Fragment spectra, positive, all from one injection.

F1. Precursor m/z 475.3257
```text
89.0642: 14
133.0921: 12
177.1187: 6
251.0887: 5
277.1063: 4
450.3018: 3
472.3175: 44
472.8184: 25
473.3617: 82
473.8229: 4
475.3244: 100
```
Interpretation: No annotation. It comes off at 7.2 min.

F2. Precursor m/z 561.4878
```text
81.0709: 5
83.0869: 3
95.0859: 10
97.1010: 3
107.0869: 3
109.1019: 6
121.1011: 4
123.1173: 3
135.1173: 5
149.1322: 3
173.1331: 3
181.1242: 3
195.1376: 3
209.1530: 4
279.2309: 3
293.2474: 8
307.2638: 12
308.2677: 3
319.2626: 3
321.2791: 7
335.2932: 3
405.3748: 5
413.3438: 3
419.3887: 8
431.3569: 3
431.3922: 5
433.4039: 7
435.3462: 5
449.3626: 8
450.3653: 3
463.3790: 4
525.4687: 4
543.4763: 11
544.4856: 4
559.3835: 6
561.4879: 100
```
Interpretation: Composition C36H65O4+; not identified further. Estimated probability 1.00. It comes off at 6.8 min.
Peak assignments: 561.4879: precursor | 544.4856: C36H64O3+• | 525.4687: C36H61O2+ (loss of 2 H2O) | 463.3790: C29H51O4+ (loss of C7H14) | 449.3626: C28H49O4+ (loss of C8H16) | 435.3462: C27H47O4+ (loss of C9H18) | 433.4039: C29H53O2+ (loss of C7H12O2) | 431.3922: C29H51O2+ (loss of C7H14O2) | 419.3887: C28H51O2+ (loss of C8H14O2) | 405.3748: C27H49O2+ (loss of C9H16O2) | 321.2791: C21H37O2+ | 319.2626: C21H35O2+ | 307.2638: C20H35O2+ | 293.2474: C19H33O2+ | 173.1331: C13H17+ | 149.1322: C11H17+ | 135.1173: C10H15+ | 123.1173: C9H15+ | 121.1011: C9H13+ | 109.1019: C8H13+ | 107.0869: C8H11+ | 97.1010: C7H13+ | 95.0859: C7H11+ | 81.0709: C6H9+

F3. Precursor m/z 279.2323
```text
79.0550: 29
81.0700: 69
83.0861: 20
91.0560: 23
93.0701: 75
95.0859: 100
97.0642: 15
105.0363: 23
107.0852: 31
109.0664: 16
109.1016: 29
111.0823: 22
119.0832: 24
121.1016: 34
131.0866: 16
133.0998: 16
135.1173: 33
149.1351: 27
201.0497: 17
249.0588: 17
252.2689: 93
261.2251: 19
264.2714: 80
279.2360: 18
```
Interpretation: Composition C18H31O2+; not identified further. Estimated probability 1.00. It comes off at 6.3 min.
Peak assignments: 279.2360: precursor | 135.1173: C10H15+ (loss of C8H16O2) | 131.0866: C10H11+ (loss of C8H20O2) | 121.1016: C9H13+ (loss of C9H18O2) | 109.1016: C8H13+ (loss of C10H18O2) | 107.0852: C8H11+ (loss of C10H20O2) | 97.0642: C6H9O+ (loss of C12H22O) | 95.0859: C7H11+ (loss of C11H20O2) | 93.0701: C7H9+ (loss of C11H22O2) | 83.0861: C6H11+ (loss of C12H20O2) | 81.0700: C6H9+ (loss of C12H22O2) | 79.0550: C6H7+

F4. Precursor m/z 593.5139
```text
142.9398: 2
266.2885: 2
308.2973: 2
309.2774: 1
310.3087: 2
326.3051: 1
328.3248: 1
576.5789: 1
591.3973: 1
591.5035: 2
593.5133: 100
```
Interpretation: No confident match or formula. It comes off at 12.1 min.

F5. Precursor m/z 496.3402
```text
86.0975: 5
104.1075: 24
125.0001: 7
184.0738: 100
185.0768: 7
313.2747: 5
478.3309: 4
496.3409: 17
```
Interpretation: Lipid: LPC 16:0 (C24H50NO7P, [M+H]+). The spectrum gives chain length, not branching or attachment site. It comes off at 6.5 min.
Peak assignments: 496.3409: precursor | 478.3309: C24H49NO6P+ (loss of H2O) | 313.2747: C19H37O3+ (loss of C5H14NO4P) | 184.0738: C5H15NO4P+ | 125.0001: C2H6O4P+ | 104.1075: C5H14NO+ | 86.0975: C5H12N+

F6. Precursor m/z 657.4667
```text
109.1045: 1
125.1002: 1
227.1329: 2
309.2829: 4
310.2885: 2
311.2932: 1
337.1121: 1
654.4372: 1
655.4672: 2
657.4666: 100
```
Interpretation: Not annotated. It comes off at 8.5 min.

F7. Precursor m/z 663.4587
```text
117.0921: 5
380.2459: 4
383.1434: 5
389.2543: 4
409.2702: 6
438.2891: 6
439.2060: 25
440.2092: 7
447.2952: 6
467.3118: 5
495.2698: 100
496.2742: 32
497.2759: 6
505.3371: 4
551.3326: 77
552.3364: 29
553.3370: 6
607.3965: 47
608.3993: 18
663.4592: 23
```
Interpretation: Putatively Tris(2,4-di-tert-butylphenyl)phosphate (C42H63O4P, [M+H]+): CC(C)(C)c1ccc(OP(=O)(Oc2ccc(C(C)(C)C)cc2C(C)(C)C)Oc2ccc(C(C)(C)C)cc2C(C)(C)C)c(C(C)(C)C)c1. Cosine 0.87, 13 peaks. It comes off at 11.3 min.
Peak assignments: 663.4592: precursor | 607.3965: C38H56O4P+ (loss of C4H8) | 551.3326: C34H48O4P+ (loss of C8H16) | 495.2698: C30H40O4P+ (loss of C12H24) | 439.2060: C26H32O4P+ | 383.1434: C22H24O4P+

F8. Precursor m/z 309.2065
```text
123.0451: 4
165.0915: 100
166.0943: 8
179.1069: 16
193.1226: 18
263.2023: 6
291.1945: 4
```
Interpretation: Composition C18H29O4+; not identified further. Estimated probability 1.00. It comes off at 6.5 min.
Peak assignments: 263.2023: C17H27O2+ (loss of CH2O2) | 193.1226: C12H17O2+ (loss of C6H12O2) | 179.1069: C11H15O2+ (loss of C7H14O2) | 165.0915: C10H13O2+ (loss of C8H16O2) | 123.0451: C7H7O2+ (loss of C11H22O2)

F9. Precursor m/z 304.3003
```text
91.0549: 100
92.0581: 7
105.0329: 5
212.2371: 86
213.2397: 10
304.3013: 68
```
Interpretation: Benzododecinium, CCCCCCCCCCCC[N+](C)(C)Cc1ccccc1 or a close isomer (C21H38N, [M]+). Estimated probability 0.95. It comes off at 6.6 min.
Peak assignments: 304.3013: precursor | 212.2371: C14H30N+ (loss of C7H8) | 91.0549: C7H7+
Ranked candidates for C21H38N [M]+: Benzododecinium, CCCCCCCCCCCC[N+](C)(C)Cc1ccccc1, p=95% | other, p=5%

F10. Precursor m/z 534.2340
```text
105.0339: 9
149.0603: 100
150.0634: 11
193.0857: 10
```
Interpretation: C27H36NO10+; most likely C27H32O10 as [M+NH4]+. No structure assigned. Estimated probability 0.96. It comes off at 6.4 min.
Peak assignments: 193.0857: C11H13O3+ | 149.0603: C9H9O2+ | 105.0339: C7H5O+
Ranked candidates for C27H32O10 [M+NH4]+: O=C(CCCC(=O)OCCOCCOC(=O)c1ccccc1)OCCOCCOC(=O)c1ccccc1 (in silico), p=20% | other, p=80%

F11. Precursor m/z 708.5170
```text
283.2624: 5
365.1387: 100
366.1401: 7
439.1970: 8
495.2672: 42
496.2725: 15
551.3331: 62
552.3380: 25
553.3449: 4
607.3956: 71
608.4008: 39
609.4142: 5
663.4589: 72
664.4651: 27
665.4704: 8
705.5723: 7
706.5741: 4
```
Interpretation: Unassigned. It comes off at 11.4 min.

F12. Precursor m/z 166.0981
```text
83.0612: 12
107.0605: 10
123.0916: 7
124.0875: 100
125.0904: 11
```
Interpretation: C8H12N3O+; most likely C8H11N3O as [M+H]+. No structure assigned. Estimated probability 0.95. It comes off at 12.1 min.
Peak assignments: 124.0875: C6H10N3+ (loss of C2H2O) | 123.0916: C7H11N2+ (loss of HNCO) | 107.0605: C6H7N2+ (loss of C2H5NO) | 83.0612: C4H7N2+ (loss of C4H5NO)
Ranked candidates for C8H11N3O [M+H]+: N-(4,6-dimethylpyrimidin-2-yl)acetamide, CC(=O)Nc1nc(C)cc(C)n1, p=5% | N-(2,5-dimethylpyrimidin-4-yl)acetamide, CC(=O)Nc1nc(C)ncc1C (in silico), p=5% | other, p=90%

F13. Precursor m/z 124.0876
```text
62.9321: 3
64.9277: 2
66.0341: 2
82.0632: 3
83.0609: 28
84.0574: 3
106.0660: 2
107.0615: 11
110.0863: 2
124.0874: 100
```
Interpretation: Composition C6H10N3+; not identified further. Estimated probability 1.00. It comes off at 12.2 min.
Peak assignments: 124.0874: precursor | 107.0615: C6H7N2+ (loss of NH3) | 83.0609: C4H7N2+ (loss of C2H3N) | 66.0341: C4H4N+ (loss of C2H6N2)

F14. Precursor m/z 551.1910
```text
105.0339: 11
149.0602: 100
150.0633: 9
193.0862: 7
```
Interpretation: Composition C30H31O10+; not identified further. Estimated probability 0.99. It comes off at 6.7 min.
Peak assignments: 193.0862: C11H13O3+ | 149.0602: C9H9O2+ | 105.0339: C7H5O+

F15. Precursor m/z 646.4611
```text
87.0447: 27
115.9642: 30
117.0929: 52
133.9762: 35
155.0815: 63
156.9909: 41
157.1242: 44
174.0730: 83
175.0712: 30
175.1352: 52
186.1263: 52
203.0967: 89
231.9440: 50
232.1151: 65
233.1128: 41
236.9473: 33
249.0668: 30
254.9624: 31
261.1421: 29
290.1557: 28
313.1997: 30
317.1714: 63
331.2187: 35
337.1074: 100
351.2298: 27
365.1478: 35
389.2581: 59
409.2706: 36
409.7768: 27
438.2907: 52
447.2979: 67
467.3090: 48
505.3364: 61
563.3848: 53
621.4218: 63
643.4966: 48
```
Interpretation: Unassigned. It comes off at 11.0 min.

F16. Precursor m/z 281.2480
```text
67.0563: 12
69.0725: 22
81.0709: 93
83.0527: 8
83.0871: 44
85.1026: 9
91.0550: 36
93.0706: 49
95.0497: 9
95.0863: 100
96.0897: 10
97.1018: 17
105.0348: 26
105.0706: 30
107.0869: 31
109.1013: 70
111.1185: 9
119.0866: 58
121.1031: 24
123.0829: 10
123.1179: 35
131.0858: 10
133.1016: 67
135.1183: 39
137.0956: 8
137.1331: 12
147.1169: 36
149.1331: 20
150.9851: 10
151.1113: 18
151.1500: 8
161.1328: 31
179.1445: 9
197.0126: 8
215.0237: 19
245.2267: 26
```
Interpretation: Composition C18H33O2+; not identified further. Class: Fatty Acyls. Possibly formed in the source. Estimated probability 1.00. It comes off at 6.1 min.
Peak assignments: 245.2267: C18H29+ (loss of 2 H2O) | 179.1445: C12H19O+ (loss of C6H14O) | 149.1331: C11H17+ (loss of C7H16O2) | 147.1169: C11H15+ (loss of C7H18O2) | 137.1331: C10H17+ (loss of C8H16O2) | 135.1183: C10H15+ (loss of C8H18O2) | 133.1016: C10H13+ (loss of C8H20O2) | 131.0858: C10H11+ (loss of C8H22O2) | 123.1179: C9H15+ (loss of C9H18O2) | 119.0866: C9H11+ (loss of C9H22O2) | 109.1013: C8H13+ (loss of C10H20O2) | 107.0869: C8H11+ (loss of C10H22O2) | 105.0706: C8H9+ (loss of C10H24O2) | 97.1018: C7H13+ (loss of C11H20O2) | 95.0863: C7H11+ (loss of C11H22O2) | 95.0497: C6H7O+ (loss of C12H26O) | 93.0706: C7H9+ (loss of C11H24O2) | 91.0550: C7H7+ (loss of C11H26O2) | 81.0709: C6H9+

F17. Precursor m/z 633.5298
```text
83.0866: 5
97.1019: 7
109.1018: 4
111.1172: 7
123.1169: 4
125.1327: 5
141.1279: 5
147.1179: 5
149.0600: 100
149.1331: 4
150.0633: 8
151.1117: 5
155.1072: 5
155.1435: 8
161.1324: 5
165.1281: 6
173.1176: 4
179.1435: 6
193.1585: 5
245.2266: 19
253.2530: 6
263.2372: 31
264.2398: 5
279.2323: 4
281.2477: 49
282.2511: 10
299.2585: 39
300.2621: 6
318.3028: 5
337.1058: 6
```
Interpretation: Composition C36H73O8+; not identified further. Estimated probability 0.99. It comes off at 6.1 min.
Peak assignments: 299.2585: C18H35O3+ | 281.2477: C18H33O2+ | 279.2323: C18H31O2+ | 263.2372: C18H31O+ | 253.2530: C17H33O+ | 245.2266: C18H29+ | 193.1585: C13H21O+ | 179.1435: C12H19O+ | 173.1176: C9H17O3+ | 165.1281: C11H17O+ | 161.1324: C12H17+ | 155.1435: C10H19O+ | 155.1072: C9H15O2+ | 151.1117: C10H15O+ | 149.1331: C11H17+ | 149.0600: C9H9O2+ | 147.1179: C11H15+ | 141.1279: C9H17O+ | 125.1327: C9H17+ | 123.1169: C9H15+ | 111.1172: C8H15+ | 109.1018: C8H13+ | 97.1019: C7H13+ | 83.0866: C6H11+

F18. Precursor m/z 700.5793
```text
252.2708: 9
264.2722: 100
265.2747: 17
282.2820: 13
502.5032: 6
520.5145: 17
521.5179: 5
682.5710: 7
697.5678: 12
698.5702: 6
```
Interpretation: Unknown. It comes off at 10.0 min.

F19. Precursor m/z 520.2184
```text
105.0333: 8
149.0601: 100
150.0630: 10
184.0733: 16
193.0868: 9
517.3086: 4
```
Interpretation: C26H34NO10+; most likely C26H30O10 as [M+NH4]+. No structure assigned. Estimated probability 0.95. It comes off at 6.2 min.
Peak assignments: 193.0868: C11H13O3+ | 184.0733: C9H12O4+• | 149.0601: C9H9O2+ | 105.0333: C7H5O+
Ranked candidates for C26H30O10 [M+NH4]+: O=C(CCC(=O)OCCOCCOC(=O)c1ccccc1)OCCOCCOC(=O)c1ccccc1 (in silico), p=23% | other, p=77%

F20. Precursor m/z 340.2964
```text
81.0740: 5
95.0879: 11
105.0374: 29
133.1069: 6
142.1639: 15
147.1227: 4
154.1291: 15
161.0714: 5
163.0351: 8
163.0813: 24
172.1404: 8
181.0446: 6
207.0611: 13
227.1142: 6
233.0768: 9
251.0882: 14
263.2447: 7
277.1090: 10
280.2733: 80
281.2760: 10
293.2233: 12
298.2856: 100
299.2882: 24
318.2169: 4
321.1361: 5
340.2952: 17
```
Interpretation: Unknown. It comes off at 7.5 min.

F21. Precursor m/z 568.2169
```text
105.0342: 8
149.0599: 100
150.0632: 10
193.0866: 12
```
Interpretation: C30H34NO10+; most likely C30H30O10 as [M+NH4]+. No structure assigned. Estimated probability 0.98. It comes off at 6.7 min.
Peak assignments: 193.0866: C11H13O3+ | 149.0599: C9H9O2+ | 105.0342: C7H5O+
Ranked candidates for C30H30O10 [M+NH4]+: O=C(OCCOCCOC(=O)c1ccccc1C(=O)OCCOCCOC(=O)c1ccccc1)c1ccccc1 (in silico), p=19% | other, p=81%

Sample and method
Organism: Homo sapiens
Acquired on: maXis
Preparation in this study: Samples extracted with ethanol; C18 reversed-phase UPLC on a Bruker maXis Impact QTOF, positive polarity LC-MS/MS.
Material: feces
Method: C18 RP-UPLC maXis Impact positive mode
Clinical group: healthy late preterm infant
Tags: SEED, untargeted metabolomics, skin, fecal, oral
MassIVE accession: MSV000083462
